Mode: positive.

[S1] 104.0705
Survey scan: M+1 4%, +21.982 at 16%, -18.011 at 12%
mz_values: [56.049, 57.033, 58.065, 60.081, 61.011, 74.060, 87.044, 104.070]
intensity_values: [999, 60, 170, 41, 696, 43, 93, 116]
ion: ["C3H6N+ (loss of CH4O2)", "C3H5O+ (loss of CH5NO)", "C3H8N+ (loss of CH2O2)", "C3H10N+ (loss of CO2)", null, "C3H8NO+ (loss of CH2O)", "C4H7O2+ (loss of NH3)", "C4H10NO2+ precursor"]
-> The ion is C4H10NO2+. tR 0.7 min. CE 50.

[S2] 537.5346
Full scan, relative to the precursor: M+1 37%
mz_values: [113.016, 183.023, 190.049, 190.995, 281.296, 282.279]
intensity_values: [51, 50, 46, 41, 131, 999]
ion: [null, null, null, null, "C18H37N2+", "C18H36NO+"]
-> The ion is C34H69N2O2+. Likely class: Fatty Acyls. tR 0.5 min. CE 50.

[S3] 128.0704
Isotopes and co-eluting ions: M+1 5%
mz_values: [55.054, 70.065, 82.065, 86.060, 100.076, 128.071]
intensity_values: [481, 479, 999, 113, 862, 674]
ion: ["C4H7+ (loss of C2H3NO2)", "C4H8N+ (loss of C2H2O2)", "C5H8N+ (loss of CH2O2)", "C4H8NO+ (loss of C2H2O)", "C5H10NO+ (loss of CO)", "C6H10NO2+ precursor"]
-> C6H10NO2+; most likely C6H9NO2 as [M+H]+. No structure assigned. tR 0.7 min. CE 50.

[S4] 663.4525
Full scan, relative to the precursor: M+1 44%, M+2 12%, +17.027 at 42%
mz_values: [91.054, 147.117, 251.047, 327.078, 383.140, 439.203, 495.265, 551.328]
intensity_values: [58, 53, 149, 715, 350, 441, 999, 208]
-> No confident match or formula. tR 0.7 min. CE 50.

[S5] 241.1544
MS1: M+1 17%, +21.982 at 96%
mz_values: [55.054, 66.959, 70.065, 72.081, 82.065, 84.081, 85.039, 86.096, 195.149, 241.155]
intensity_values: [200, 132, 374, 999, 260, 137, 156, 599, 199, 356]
ion: ["C4H7+ (loss of C8H14N2O3)", null, "C4H8N+ (loss of C8H13NO3)", "C4H10N+ (loss of C8H11NO3)", "C5H8N+ (loss of C7H13NO3)", "C5H10N+ (loss of C7H11NO3)", "C3H5N2O+ (loss of C9H16O2)", "C5H12N+ (loss of C7H9NO3)", "C11H19N2O+ (loss of CH2O2)", "C12H21N2O3+ precursor"]
-> The ion is C12H21N2O3+. Likely class: Carboxylic acids and derivatives. tR 0.6 min. CE 50.

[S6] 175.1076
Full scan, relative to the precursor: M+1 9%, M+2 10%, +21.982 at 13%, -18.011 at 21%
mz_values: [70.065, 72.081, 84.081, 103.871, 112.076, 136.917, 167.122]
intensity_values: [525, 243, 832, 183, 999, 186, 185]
ion: ["C4H8N+ (loss of C3H7NO3)", "C4H10N+ (loss of C3H5NO3)", "C5H10N+ (loss of C2H5NO3)", null, "C6H10NO+ (loss of CH5NO2)", null, null]
-> The ion is C7H15N2O3+. Likely class: Carboxylic acids and derivatives. tR 0.6 min. CE 50.
Chance of each structure for C7H14N2O3 [M+H]+: N-epsilon-Formyl-L-lysine, NC(CCCCNC=O)C(=O)O (0.14) | something else (0.86)

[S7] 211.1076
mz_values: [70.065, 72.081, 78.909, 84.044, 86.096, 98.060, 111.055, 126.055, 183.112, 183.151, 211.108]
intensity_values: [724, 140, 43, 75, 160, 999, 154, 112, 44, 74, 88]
ion: ["C4H8N+ (loss of C6H7NO3)", "C4H10N+ (loss of C6H5NO3)", null, "C4H6NO+ (loss of C6H9NO2)", "C5H12N+ (loss of C5H3NO3)", "C5H8NO+ (loss of C5H7NO2)", "C5H7N2O+ (loss of C5H8O2)", "C6H8NO2+ (loss of C4H7NO)", "C9H15N2O2+ (loss of CO)", null, "C10H15N2O3+ precursor"]
-> The ion is C10H15N2O3+. tR 0.7 min. CE 50.
Chance of each structure for C10H14N2O3 [M+H]+: Cyclic-Pro-hyp, O=C1C2CC(O)CN2C(=O)C2CCCN12 (0.10) | something else (0.90)

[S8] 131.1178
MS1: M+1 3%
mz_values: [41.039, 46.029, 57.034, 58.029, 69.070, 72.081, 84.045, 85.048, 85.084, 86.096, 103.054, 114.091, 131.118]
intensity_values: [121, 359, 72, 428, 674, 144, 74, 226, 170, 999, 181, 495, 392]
ion: ["C3H5+ (loss of C3H10N2O)", "CH4NO+ (loss of C5H11N)", "C3H5O+ (loss of C3H10N2)", "C2H4NO+ (loss of C4H11N)", "C5H9+ (loss of CH6N2O)", "C4H10N+ (loss of C2H5NO)", null, null, null, "C5H12N+ (loss of CH3NO)", null, "C6H12NO+ (loss of NH3)", "C6H15N2O+ precursor"]
-> C6H15N2O+; most likely C6H14N2O as [M+H]+. No structure assigned. Likely class: Carboxylic acids and derivatives. tR 0.6 min. CE 50.
Chance of each structure for C6H14N2O [M+H]+: N-(5-aminopentyl)formamide, NCCCCCNC=O (0.45) | something else (0.55)

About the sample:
Sample origin: Escherichia coli
Acquired on: Thermo Orbitrap Exploris 240
Sample: time: 2 h; dose: 4x MIC; material: culture supernatant; strain: clinical isolate
Data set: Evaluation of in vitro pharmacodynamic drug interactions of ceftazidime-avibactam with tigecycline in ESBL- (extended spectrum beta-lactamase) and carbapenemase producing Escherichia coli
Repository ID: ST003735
